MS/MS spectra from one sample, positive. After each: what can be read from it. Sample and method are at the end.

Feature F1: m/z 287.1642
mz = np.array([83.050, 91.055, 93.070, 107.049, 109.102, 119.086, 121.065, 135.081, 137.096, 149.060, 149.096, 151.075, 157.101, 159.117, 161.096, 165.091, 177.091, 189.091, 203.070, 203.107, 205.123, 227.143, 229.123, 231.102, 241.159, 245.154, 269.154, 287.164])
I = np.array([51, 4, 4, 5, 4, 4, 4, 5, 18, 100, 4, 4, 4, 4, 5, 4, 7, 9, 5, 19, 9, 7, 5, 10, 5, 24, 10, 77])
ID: Composition C18H23O3+; not identified further. Eluted at 551 s.
Fragment ions: m/z 83.050 C5H7O+; m/z 93.070 C7H9+; m/z 107.049 C7H7O+; m/z 119.086 C9H11+; m/z 121.065 C8H9O+; m/z 135.081 C9H11O+; m/z 137.096 C9H13O+; m/z 149.060 C9H9O2+; m/z 149.096 C10H13O+; m/z 157.101 C12H13+; m/z 159.117 C12H15+; m/z 161.096 C11H13O+; m/z 165.091 C10H13O2+; m/z 177.091 C11H13O2+; m/z 189.091 C12H13O2+; m/z 203.070 C12H11O3+; m/z 203.107 C13H15O2+; m/z 205.123 C13H17O2+; m/z 227.143 C16H19O+; m/z 229.123 C15H17O2+; m/z 231.102 C14H15O3+; m/z 241.159 C17H21O+; m/z 245.154 C16H21O2+; m/z 269.154 C18H21O2+; m/z 287.164 C18H23O3+ (precursor)

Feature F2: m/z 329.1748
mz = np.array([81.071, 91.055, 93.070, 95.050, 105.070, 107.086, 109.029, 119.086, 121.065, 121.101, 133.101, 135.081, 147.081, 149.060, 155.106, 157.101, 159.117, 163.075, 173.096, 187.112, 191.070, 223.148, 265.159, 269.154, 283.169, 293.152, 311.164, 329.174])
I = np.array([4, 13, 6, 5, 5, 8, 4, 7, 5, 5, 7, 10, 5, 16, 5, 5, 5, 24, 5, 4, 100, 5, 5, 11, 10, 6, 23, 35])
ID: Composition C20H25O4+; not identified further. Eluted at 545 s.
Fragment ions: m/z 81.071 C6H9+; m/z 91.055 C7H7+; m/z 93.070 C7H9+; m/z 95.050 C6H7O+; m/z 105.070 C8H9+; m/z 107.086 C8H11+; m/z 109.029 C6H5O2+; m/z 119.086 C9H11+; m/z 121.065 C8H9O+; m/z 121.101 C9H13+; m/z 135.081 C9H11O+; m/z 147.081 C10H11O+; m/z 149.060 C9H9O2+; m/z 155.106 C9H15O2+; m/z 157.101 C12H13+; m/z 159.117 C12H15+; m/z 163.075 C10H11O2+; m/z 173.096 C12H13O+; m/z 187.112 C13H15O+; m/z 191.070 C11H11O3+; m/z 265.159 C19H21O+; m/z 269.154 C18H21O2+; m/z 283.169 C19H23O2+; m/z 311.164 C20H23O3+; m/z 329.174 C20H25O4+ (precursor)

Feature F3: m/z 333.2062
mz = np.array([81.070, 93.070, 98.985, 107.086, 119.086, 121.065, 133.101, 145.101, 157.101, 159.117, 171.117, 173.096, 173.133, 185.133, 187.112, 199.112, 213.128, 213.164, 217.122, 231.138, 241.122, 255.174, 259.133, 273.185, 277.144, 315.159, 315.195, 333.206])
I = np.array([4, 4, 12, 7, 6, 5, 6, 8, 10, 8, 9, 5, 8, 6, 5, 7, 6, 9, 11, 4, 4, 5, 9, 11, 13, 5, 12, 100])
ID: Composition C20H29O4+; not identified further. Eluted at 557 s.
Fragment ions: m/z 81.070 C6H9+; m/z 93.070 C7H9+; m/z 107.086 C8H11+; m/z 119.086 C9H11+; m/z 121.065 C8H9O+; m/z 157.101 C12H13+; m/z 159.117 C12H15+; m/z 171.117 C13H15+; m/z 173.096 C12H13O+; m/z 173.133 C13H17+; m/z 185.133 C14H17+; m/z 187.112 C13H15O+; m/z 199.112 C14H15O+; m/z 213.128 C15H17O+; m/z 213.164 C16H21+; m/z 217.122 C14H17O2+; m/z 231.138 C15H19O2+; m/z 255.174 C18H23O+; m/z 259.133 C16H19O3+; m/z 277.144 C16H21O4+; m/z 315.195 C20H27O3+; m/z 333.206 C20H29O4+ (precursor)

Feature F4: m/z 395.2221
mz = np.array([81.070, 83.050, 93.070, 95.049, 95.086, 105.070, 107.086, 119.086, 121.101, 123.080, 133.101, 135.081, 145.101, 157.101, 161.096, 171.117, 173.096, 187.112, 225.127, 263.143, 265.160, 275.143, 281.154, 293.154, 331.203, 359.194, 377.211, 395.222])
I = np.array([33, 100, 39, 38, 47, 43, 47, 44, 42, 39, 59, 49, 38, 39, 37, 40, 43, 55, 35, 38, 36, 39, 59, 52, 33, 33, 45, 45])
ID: Tentative composition C25H31O4+. Eluted at 555 s.
Fragment ions: m/z 81.070 C6H9+; m/z 83.050 C5H7O+; m/z 93.070 C7H9+; m/z 95.049 C6H7O+; m/z 95.086 C7H11+; m/z 105.070 C8H9+; m/z 107.086 C8H11+; m/z 119.086 C9H11+; m/z 121.101 C9H13+; m/z 123.080 C8H11O+; m/z 135.081 C9H11O+; m/z 157.101 C12H13+; m/z 161.096 C11H13O+; m/z 171.117 C13H15+; m/z 173.096 C12H13O+; m/z 187.112 C13H15O+; m/z 263.143 C19H19O+; m/z 265.160 C19H21O+; m/z 275.143 C20H19O+; m/z 281.154 C19H21O2+; m/z 293.154 C20H21O2+; m/z 377.211 C25H29O3+; m/z 395.222 C25H31O4+ (precursor)

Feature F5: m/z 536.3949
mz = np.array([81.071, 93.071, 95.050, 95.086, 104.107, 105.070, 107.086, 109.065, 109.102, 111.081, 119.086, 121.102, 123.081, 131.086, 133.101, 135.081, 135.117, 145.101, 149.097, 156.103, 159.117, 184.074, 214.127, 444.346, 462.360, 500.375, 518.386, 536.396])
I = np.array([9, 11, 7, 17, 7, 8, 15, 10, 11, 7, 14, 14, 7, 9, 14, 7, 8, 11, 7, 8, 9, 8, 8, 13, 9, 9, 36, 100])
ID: Composition C31H54NO6+; not identified further. Eluted at 564 s.
Fragment ions: m/z 81.071 C6H9+; m/z 93.071 C7H9+; m/z 95.050 C6H7O+; m/z 95.086 C7H11+; m/z 104.107 C5H14NO+; m/z 105.070 C8H9+; m/z 107.086 C8H11+; m/z 109.065 C7H9O+; m/z 109.102 C8H13+; m/z 111.081 C7H11O+; m/z 119.086 C9H11+; m/z 121.102 C9H13+; m/z 123.081 C8H11O+; m/z 131.086 C10H11+; m/z 135.081 C9H11O+; m/z 135.117 C10H15+; m/z 149.097 C10H13O+; m/z 156.103 C8H14NO2+; m/z 159.117 C12H15+; m/z 184.074 C9H12O4+•; m/z 462.360 C28H48NO4+; m/z 500.375 C31H50NO4+; m/z 518.386 C31H52NO5+; m/z 536.396 C31H54NO6+ (precursor)

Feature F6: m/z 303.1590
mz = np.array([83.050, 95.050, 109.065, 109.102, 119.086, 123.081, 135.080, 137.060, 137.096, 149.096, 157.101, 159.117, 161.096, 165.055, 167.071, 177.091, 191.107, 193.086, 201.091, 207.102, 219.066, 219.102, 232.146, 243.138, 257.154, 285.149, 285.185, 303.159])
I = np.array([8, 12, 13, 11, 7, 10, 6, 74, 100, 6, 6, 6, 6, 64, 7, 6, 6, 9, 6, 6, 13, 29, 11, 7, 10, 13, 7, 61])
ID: Composition C18H23O4+; not identified further. Eluted at 550 s.
Fragment ions: m/z 83.050 C5H7O+; m/z 95.050 C6H7O+; m/z 109.065 C7H9O+; m/z 109.102 C8H13+; m/z 119.086 C9H11+; m/z 123.081 C8H11O+; m/z 135.080 C9H11O+; m/z 137.060 C8H9O2+; m/z 137.096 C9H13O+; m/z 149.096 C10H13O+; m/z 157.101 C12H13+; m/z 159.117 C12H15+; m/z 161.096 C11H13O+; m/z 165.055 C9H9O3+; m/z 167.071 C9H11O3+; m/z 177.091 C11H13O2+; m/z 191.107 C12H15O2+; m/z 193.086 C11H13O3+; m/z 201.091 C13H13O2+; m/z 207.102 C12H15O3+; m/z 219.066 C12H11O4+; m/z 219.102 C13H15O3+; m/z 232.146 C15H20O2+•; m/z 257.154 C17H21O2+; m/z 285.149 C18H21O3+; m/z 303.159 C18H23O4+ (precursor)

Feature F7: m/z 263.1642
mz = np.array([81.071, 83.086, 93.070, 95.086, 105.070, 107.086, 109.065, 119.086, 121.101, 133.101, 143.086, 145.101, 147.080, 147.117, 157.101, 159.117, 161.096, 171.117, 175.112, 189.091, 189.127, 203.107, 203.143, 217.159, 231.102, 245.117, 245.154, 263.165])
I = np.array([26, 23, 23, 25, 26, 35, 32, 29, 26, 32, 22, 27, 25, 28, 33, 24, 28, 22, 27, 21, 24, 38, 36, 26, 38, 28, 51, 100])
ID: Composition C16H23O3+; not identified further. Eluted at 558 s.
Fragment ions: m/z 81.071 C6H9+; m/z 83.086 C6H11+; m/z 93.070 C7H9+; m/z 95.086 C7H11+; m/z 105.070 C8H9+; m/z 107.086 C8H11+; m/z 109.065 C7H9O+; m/z 119.086 C9H11+; m/z 121.101 C9H13+; m/z 143.086 C11H11+; m/z 147.080 C10H11O+; m/z 147.117 C11H15+; m/z 157.101 C12H13+; m/z 159.117 C12H15+; m/z 161.096 C11H13O+; m/z 171.117 C13H15+; m/z 175.112 C12H15O+; m/z 189.091 C12H13O2+; m/z 189.127 C13H17O+; m/z 203.107 C13H15O2+; m/z 203.143 C14H19O+; m/z 217.159 C15H21O+; m/z 245.154 C16H21O2+; m/z 263.165 C16H23O3+ (precursor)

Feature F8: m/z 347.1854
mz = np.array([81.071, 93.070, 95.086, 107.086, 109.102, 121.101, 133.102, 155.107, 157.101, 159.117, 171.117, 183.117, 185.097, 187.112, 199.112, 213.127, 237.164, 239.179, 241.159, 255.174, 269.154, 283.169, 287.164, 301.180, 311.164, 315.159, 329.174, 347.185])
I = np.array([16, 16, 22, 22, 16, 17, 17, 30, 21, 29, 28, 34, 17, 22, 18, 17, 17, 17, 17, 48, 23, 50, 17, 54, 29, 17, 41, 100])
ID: Composition C20H27O5+; not identified further. Eluted at 547 s.
Fragment ions: m/z 81.071 C6H9+; m/z 93.070 C7H9+; m/z 95.086 C7H11+; m/z 107.086 C8H11+; m/z 109.102 C8H13+; m/z 121.101 C9H13+; m/z 155.107 C9H15O2+; m/z 157.101 C12H13+; m/z 159.117 C12H15+; m/z 171.117 C13H15+; m/z 183.117 C14H15+; m/z 185.097 C13H13O+; m/z 187.112 C13H15O+; m/z 199.112 C14H15O+; m/z 213.127 C15H17O+; m/z 237.164 C18H21+; m/z 239.179 C18H23+; m/z 241.159 C17H21O+; m/z 255.174 C18H23O+; m/z 269.154 C18H21O2+; m/z 283.169 C19H23O2+; m/z 287.164 C18H23O3+; m/z 301.180 C19H25O3+; m/z 311.164 C20H23O3+; m/z 315.159 C19H23O4+; m/z 347.185 C20H27O5+ (precursor)

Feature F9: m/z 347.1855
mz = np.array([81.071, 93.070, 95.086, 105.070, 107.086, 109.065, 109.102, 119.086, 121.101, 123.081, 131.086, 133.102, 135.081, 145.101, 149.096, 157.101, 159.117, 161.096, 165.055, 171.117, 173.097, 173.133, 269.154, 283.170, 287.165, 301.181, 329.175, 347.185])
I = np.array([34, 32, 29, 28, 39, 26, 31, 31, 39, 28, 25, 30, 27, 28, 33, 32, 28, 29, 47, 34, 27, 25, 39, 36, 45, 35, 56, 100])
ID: Composition C20H27O5+; not identified further. Eluted at 564 s.
Fragment ions: m/z 81.071 C6H9+; m/z 93.070 C7H9+; m/z 95.086 C7H11+; m/z 105.070 C8H9+; m/z 107.086 C8H11+; m/z 109.065 C7H9O+; m/z 109.102 C8H13+; m/z 119.086 C9H11+; m/z 121.101 C9H13+; m/z 123.081 C8H11O+; m/z 131.086 C10H11+; m/z 135.081 C9H11O+; m/z 149.096 C10H13O+; m/z 157.101 C12H13+; m/z 159.117 C12H15+; m/z 161.096 C11H13O+; m/z 165.055 C9H9O3+; m/z 171.117 C13H15+; m/z 173.097 C12H13O+; m/z 173.133 C13H17+; m/z 269.154 C18H21O2+; m/z 283.170 C19H23O2+; m/z 287.165 C18H23O3+; m/z 301.181 C19H25O3+; m/z 329.175 C20H25O4+; m/z 347.185 C20H27O5+ (precursor)

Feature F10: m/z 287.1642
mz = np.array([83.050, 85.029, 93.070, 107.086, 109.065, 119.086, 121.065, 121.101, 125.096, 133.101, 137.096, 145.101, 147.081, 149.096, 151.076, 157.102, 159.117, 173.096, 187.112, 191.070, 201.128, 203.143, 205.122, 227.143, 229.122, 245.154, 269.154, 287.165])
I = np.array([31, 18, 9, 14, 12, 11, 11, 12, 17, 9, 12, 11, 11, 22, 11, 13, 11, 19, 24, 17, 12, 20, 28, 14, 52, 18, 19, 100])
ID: Composition C18H23O3+; not identified further. Eluted at 561 s.
Fragment ions: m/z 83.050 C5H7O+; m/z 85.029 C4H5O2+; m/z 93.070 C7H9+; m/z 107.086 C8H11+; m/z 109.065 C7H9O+; m/z 119.086 C9H11+; m/z 121.065 C8H9O+; m/z 121.101 C9H13+; m/z 125.096 C8H13O+; m/z 137.096 C9H13O+; m/z 147.081 C10H11O+; m/z 149.096 C10H13O+; m/z 151.076 C9H11O2+; m/z 157.102 C12H13+; m/z 159.117 C12H15+; m/z 173.096 C12H13O+; m/z 187.112 C13H15O+; m/z 191.070 C11H11O3+; m/z 201.128 C14H17O+; m/z 203.143 C14H19O+; m/z 205.122 C13H17O2+; m/z 227.143 C16H19O+; m/z 229.122 C15H17O2+; m/z 245.154 C16H21O2+; m/z 269.154 C18H21O2+; m/z 287.165 C18H23O3+ (precursor)

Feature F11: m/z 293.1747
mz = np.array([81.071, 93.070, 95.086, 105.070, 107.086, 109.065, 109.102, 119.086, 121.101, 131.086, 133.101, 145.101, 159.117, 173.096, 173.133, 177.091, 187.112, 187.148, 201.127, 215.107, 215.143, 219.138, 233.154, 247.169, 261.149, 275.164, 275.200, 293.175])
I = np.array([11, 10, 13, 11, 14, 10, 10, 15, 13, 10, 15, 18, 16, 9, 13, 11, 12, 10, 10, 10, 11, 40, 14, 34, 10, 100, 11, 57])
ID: Ion C17H25O4+, likely [M+H]+ of C17H24O4; structure open. Eluted at 559 s.
Fragment ions: m/z 81.071 C6H9+; m/z 93.070 C7H9+; m/z 95.086 C7H11+; m/z 105.070 C8H9+; m/z 107.086 C8H11+; m/z 109.065 C7H9O+; m/z 109.102 C8H13+; m/z 119.086 C9H11+; m/z 121.101 C9H13+; m/z 131.086 C10H11+; m/z 159.117 C12H15+; m/z 173.133 C13H17+; m/z 177.091 C11H13O2+; m/z 187.112 C13H15O+; m/z 187.148 C14H19+; m/z 201.127 C14H17O+; m/z 215.107 C14H15O2+; m/z 215.143 C15H19O+; m/z 219.138 C14H19O2+; m/z 233.154 C15H21O2+; m/z 247.169 C16H23O2+; m/z 261.149 C16H21O3+; m/z 275.164 C17H23O3+; m/z 293.175 C17H25O4+ (precursor)

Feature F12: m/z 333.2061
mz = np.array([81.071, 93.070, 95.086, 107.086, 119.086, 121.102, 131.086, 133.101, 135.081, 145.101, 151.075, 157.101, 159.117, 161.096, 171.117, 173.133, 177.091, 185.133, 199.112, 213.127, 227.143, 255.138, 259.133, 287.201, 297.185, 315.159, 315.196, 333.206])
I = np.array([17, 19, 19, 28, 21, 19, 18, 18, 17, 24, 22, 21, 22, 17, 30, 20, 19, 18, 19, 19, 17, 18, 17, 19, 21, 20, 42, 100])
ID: Composition C20H29O4+; not identified further. Eluted at 563 s.
Fragment ions: m/z 81.071 C6H9+; m/z 93.070 C7H9+; m/z 95.086 C7H11+; m/z 107.086 C8H11+; m/z 119.086 C9H11+; m/z 121.102 C9H13+; m/z 131.086 C10H11+; m/z 135.081 C9H11O+; m/z 151.075 C9H11O2+; m/z 157.101 C12H13+; m/z 159.117 C12H15+; m/z 161.096 C11H13O+; m/z 171.117 C13H15+; m/z 173.133 C13H17+; m/z 177.091 C11H13O2+; m/z 185.133 C14H17+; m/z 199.112 C14H15O+; m/z 213.127 C15H17O+; m/z 227.143 C16H19O+; m/z 255.138 C17H19O2+; m/z 287.201 C19H27O2+; m/z 297.185 C20H25O2+; m/z 315.196 C20H27O3+; m/z 333.206 C20H29O4+ (precursor)

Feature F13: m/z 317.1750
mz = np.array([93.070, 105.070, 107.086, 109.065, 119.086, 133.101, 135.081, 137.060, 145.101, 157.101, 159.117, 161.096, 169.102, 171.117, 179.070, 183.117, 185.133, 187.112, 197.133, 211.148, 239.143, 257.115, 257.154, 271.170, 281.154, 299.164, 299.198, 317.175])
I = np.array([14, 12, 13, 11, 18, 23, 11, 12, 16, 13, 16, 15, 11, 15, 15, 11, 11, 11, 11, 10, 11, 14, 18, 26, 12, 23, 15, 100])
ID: Composition C19H25O4+; not identified further. Eluted at 546 s.
Fragment ions: m/z 93.070 C7H9+; m/z 105.070 C8H9+; m/z 107.086 C8H11+; m/z 109.065 C7H9O+; m/z 119.086 C9H11+; m/z 135.081 C9H11O+; m/z 137.060 C8H9O2+; m/z 157.101 C12H13+; m/z 159.117 C12H15+; m/z 161.096 C11H13O+; m/z 169.102 C13H13+; m/z 171.117 C13H15+; m/z 179.070 C10H11O3+; m/z 183.117 C14H15+; m/z 185.133 C14H17+; m/z 187.112 C13H15O+; m/z 197.133 C15H17+; m/z 211.148 C16H19+; m/z 239.143 C17H19O+; m/z 257.154 C17H21O2+; m/z 271.170 C18H23O2+; m/z 281.154 C19H21O2+; m/z 299.164 C19H23O3+; m/z 317.175 C19H25O4+ (precursor)

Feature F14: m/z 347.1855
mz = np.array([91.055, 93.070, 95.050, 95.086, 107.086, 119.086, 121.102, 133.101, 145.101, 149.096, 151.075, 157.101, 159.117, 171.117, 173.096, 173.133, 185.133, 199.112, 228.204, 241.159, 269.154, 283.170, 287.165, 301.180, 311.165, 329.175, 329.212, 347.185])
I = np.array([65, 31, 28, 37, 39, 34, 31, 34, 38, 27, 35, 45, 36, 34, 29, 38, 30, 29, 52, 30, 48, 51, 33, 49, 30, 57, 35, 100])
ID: Composition C20H27O5+; not identified further. Eluted at 556 s.
Fragment ions: m/z 91.055 C7H7+; m/z 93.070 C7H9+; m/z 95.050 C6H7O+; m/z 95.086 C7H11+; m/z 107.086 C8H11+; m/z 119.086 C9H11+; m/z 121.102 C9H13+; m/z 149.096 C10H13O+; m/z 151.075 C9H11O2+; m/z 157.101 C12H13+; m/z 159.117 C12H15+; m/z 171.117 C13H15+; m/z 173.096 C12H13O+; m/z 173.133 C13H17+; m/z 185.133 C14H17+; m/z 199.112 C14H15O+; m/z 241.159 C17H21O+; m/z 269.154 C18H21O2+; m/z 283.170 C19H23O2+; m/z 287.165 C18H23O3+; m/z 301.180 C19H25O3+; m/z 311.165 C20H23O3+; m/z 329.175 C20H25O4+; m/z 347.185 C20H27O5+ (precursor)

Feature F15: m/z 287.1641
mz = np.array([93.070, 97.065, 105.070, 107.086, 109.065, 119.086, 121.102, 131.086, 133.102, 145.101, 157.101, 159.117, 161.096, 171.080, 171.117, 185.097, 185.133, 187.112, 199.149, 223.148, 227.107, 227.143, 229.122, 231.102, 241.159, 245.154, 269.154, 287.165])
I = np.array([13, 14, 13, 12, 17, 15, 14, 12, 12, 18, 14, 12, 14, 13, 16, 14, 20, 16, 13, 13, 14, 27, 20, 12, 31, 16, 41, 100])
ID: Composition C18H23O3+; not identified further. Eluted at 545 s.
Fragment ions: m/z 93.070 C7H9+; m/z 97.065 C6H9O+; m/z 105.070 C8H9+; m/z 107.086 C8H11+; m/z 109.065 C7H9O+; m/z 119.086 C9H11+; m/z 121.102 C9H13+; m/z 131.086 C10H11+; m/z 157.101 C12H13+; m/z 159.117 C12H15+; m/z 161.096 C11H13O+; m/z 171.080 C12H11O+; m/z 171.117 C13H15+; m/z 185.097 C13H13O+; m/z 185.133 C14H17+; m/z 187.112 C13H15O+; m/z 199.149 C15H19+; m/z 223.148 C17H19+; m/z 227.107 C15H15O2+; m/z 227.143 C16H19O+; m/z 229.122 C15H17O2+; m/z 231.102 C14H15O3+; m/z 241.159 C17H21O+; m/z 245.154 C16H21O2+; m/z 269.154 C18H21O2+; m/z 287.165 C18H23O3+ (precursor)

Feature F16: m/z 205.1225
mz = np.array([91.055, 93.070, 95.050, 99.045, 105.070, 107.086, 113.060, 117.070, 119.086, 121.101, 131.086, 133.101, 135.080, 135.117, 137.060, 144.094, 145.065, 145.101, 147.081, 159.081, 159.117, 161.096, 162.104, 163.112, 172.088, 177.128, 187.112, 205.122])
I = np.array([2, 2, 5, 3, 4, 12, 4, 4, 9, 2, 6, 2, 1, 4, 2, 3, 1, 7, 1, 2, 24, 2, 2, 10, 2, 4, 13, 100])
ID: Composition C13H17O2+; not identified further. Eluted at 560 s.
Fragment ions: m/z 91.055 C7H7+; m/z 93.070 C7H9+; m/z 95.050 C6H7O+; m/z 99.045 C5H7O2+; m/z 105.070 C8H9+; m/z 107.086 C8H11+; m/z 113.060 C6H9O2+; m/z 117.070 C9H9+; m/z 119.086 C9H11+; m/z 121.101 C9H13+; m/z 131.086 C10H11+; m/z 135.080 C9H11O+; m/z 135.117 C10H15+; m/z 137.060 C8H9O2+; m/z 144.094 C11H12+•; m/z 145.065 C10H9O+; m/z 147.081 C10H11O+; m/z 159.081 C11H11O+; m/z 159.117 C12H15+; m/z 161.096 C11H13O+; m/z 163.112 C11H15O+; m/z 177.128 C12H17O+; m/z 187.112 C13H15O+; m/z 205.122 C13H17O2+ (precursor)

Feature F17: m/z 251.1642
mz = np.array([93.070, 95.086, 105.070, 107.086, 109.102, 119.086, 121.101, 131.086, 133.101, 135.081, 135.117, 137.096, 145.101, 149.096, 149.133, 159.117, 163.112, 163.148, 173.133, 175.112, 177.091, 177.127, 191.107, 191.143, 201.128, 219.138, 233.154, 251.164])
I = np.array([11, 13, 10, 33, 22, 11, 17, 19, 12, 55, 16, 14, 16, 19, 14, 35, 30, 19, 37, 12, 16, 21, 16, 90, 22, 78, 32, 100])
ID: Ion C15H23O3+, likely [M+H]+ of C15H22O3; structure open. Eluted at 563 s.
Fragment ions: m/z 93.070 C7H9+; m/z 95.086 C7H11+; m/z 105.070 C8H9+; m/z 107.086 C8H11+; m/z 109.102 C8H13+; m/z 119.086 C9H11+; m/z 121.101 C9H13+; m/z 131.086 C10H11+; m/z 135.081 C9H11O+; m/z 135.117 C10H15+; m/z 137.096 C9H13O+; m/z 149.096 C10H13O+; m/z 149.133 C11H17+; m/z 159.117 C12H15+; m/z 163.112 C11H15O+; m/z 163.148 C12H19+; m/z 173.133 C13H17+; m/z 175.112 C12H15O+; m/z 177.091 C11H13O2+; m/z 177.127 C12H17O+; m/z 191.107 C12H15O2+; m/z 191.143 C13H19O+; m/z 201.128 C14H17O+; m/z 219.138 C14H19O2+; m/z 233.154 C15H21O2+; m/z 251.164 C15H23O3+ (precursor)

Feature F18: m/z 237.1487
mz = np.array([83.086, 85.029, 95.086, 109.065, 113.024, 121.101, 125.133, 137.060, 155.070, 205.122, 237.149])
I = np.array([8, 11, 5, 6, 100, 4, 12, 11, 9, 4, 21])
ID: Composition C14H21O3+; not identified further. Eluted at 560 s.
Fragment ions: m/z 83.086 C6H11+; m/z 85.029 C4H5O2+; m/z 95.086 C7H11+; m/z 109.065 C7H9O+; m/z 113.024 C5H5O3+; m/z 121.101 C9H13+; m/z 125.133 C9H17+; m/z 137.060 C8H9O2+; m/z 155.070 C8H11O3+; m/z 237.149 C14H21O3+ (precursor)

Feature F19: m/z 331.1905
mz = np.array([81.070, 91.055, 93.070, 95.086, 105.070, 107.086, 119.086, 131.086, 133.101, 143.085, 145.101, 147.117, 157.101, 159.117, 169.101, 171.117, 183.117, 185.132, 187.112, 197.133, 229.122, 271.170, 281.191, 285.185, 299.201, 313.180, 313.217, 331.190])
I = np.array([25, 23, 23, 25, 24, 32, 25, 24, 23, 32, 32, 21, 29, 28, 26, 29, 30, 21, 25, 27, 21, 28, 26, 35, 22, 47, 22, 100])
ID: Level 3: related to the [M+H-H2O]+ ion of a known compound, CC1(C(=O)O)CCCC2(C)C1CCC13CC(CCC21)C1(CO)OC31, with +O -H2 (+13.9793 Da). (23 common, 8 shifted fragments) That gives C20H27O4+. The formula is firmer than the structure. Eluted at 551 s.
Fragment ions: m/z 81.070 C6H9+; m/z 91.055 C7H7+; m/z 93.070 C7H9+; m/z 95.086 C7H11+; m/z 105.070 C8H9+; m/z 107.086 C8H11+; m/z 119.086 C9H11+; m/z 131.086 C10H11+; m/z 143.085 C11H11+; m/z 147.117 C11H15+; m/z 157.101 C12H13+; m/z 159.117 C12H15+; m/z 169.101 C13H13+; m/z 171.117 C13H15+; m/z 183.117 C14H15+; m/z 185.132 C14H17+; m/z 187.112 C13H15O+; m/z 197.133 C15H17+; m/z 285.185 C19H25O2+; m/z 313.180 C20H25O3+; m/z 331.190 C20H27O4+ (precursor)

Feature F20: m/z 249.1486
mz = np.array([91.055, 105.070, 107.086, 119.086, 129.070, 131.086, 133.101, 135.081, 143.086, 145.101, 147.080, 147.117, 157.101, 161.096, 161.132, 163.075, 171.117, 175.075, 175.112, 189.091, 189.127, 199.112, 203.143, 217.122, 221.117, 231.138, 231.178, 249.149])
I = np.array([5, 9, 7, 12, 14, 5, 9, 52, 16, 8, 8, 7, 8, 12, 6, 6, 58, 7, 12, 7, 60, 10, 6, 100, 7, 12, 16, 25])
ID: Composition C15H21O3+; not identified further. Eluted at 552 s.
Fragment ions: m/z 91.055 C7H7+; m/z 105.070 C8H9+; m/z 107.086 C8H11+; m/z 119.086 C9H11+; m/z 129.070 C10H9+; m/z 131.086 C10H11+; m/z 135.081 C9H11O+; m/z 143.086 C11H11+; m/z 147.080 C10H11O+; m/z 147.117 C11H15+; m/z 157.101 C12H13+; m/z 161.096 C11H13O+; m/z 161.132 C12H17+; m/z 163.075 C10H11O2+; m/z 171.117 C13H15+; m/z 175.075 C11H11O2+; m/z 175.112 C12H15O+; m/z 189.091 C12H13O2+; m/z 189.127 C13H17O+; m/z 199.112 C14H15O+; m/z 203.143 C14H19O+; m/z 217.122 C14H17O2+; m/z 231.138 C15H19O2+; m/z 249.149 C15H21O3+ (precursor)

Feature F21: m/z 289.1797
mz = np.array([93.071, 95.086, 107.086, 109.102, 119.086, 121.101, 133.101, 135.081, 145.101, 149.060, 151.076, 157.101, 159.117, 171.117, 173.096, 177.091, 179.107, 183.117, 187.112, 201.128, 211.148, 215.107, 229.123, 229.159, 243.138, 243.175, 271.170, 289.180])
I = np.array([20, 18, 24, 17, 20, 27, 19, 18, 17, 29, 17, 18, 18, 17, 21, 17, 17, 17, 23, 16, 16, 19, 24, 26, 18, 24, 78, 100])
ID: Composition C18H25O3+; not identified further. Eluted at 545 s.
Fragment ions: m/z 93.071 C7H9+; m/z 95.086 C7H11+; m/z 107.086 C8H11+; m/z 109.102 C8H13+; m/z 119.086 C9H11+; m/z 121.101 C9H13+; m/z 135.081 C9H11O+; m/z 149.060 C9H9O2+; m/z 151.076 C9H11O2+; m/z 157.101 C12H13+; m/z 159.117 C12H15+; m/z 171.117 C13H15+; m/z 173.096 C12H13O+; m/z 177.091 C11H13O2+; m/z 179.107 C11H15O2+; m/z 183.117 C14H15+; m/z 187.112 C13H15O+; m/z 201.128 C14H17O+; m/z 211.148 C16H19+; m/z 215.107 C14H15O2+; m/z 229.123 C15H17O2+; m/z 229.159 C16H21O+; m/z 243.138 C16H19O2+; m/z 243.175 C17H23O+; m/z 271.170 C18H23O2+; m/z 289.180 C18H25O3+ (precursor)

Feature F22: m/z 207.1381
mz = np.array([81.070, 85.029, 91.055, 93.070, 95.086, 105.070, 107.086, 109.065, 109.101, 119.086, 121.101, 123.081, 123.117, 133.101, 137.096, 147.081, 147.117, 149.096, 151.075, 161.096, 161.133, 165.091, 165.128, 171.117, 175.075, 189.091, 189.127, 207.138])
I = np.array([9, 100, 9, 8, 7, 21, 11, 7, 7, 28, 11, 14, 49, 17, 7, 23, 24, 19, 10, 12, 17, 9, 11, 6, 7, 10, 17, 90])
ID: Composition C13H19O2+; not identified further. May be an in-source fragment. Eluted at 546 s.
Fragment ions: m/z 81.070 C6H9+; m/z 85.029 C4H5O2+; m/z 91.055 C7H7+; m/z 93.070 C7H9+; m/z 95.086 C7H11+; m/z 105.070 C8H9+; m/z 107.086 C8H11+; m/z 109.065 C7H9O+; m/z 109.101 C8H13+; m/z 119.086 C9H11+; m/z 121.101 C9H13+; m/z 123.081 C8H11O+; m/z 123.117 C9H15+; m/z 137.096 C9H13O+; m/z 147.081 C10H11O+; m/z 147.117 C11H15+; m/z 149.096 C10H13O+; m/z 151.075 C9H11O2+; m/z 161.096 C11H13O+; m/z 161.133 C12H17+; m/z 165.091 C10H13O2+; m/z 165.128 C11H17O+; m/z 171.117 C13H15+; m/z 189.127 C13H17O+; m/z 207.138 C13H19O2+ (precursor)

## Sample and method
Source given for the study: environmental samples
Instrument: Q Exactive
Preparation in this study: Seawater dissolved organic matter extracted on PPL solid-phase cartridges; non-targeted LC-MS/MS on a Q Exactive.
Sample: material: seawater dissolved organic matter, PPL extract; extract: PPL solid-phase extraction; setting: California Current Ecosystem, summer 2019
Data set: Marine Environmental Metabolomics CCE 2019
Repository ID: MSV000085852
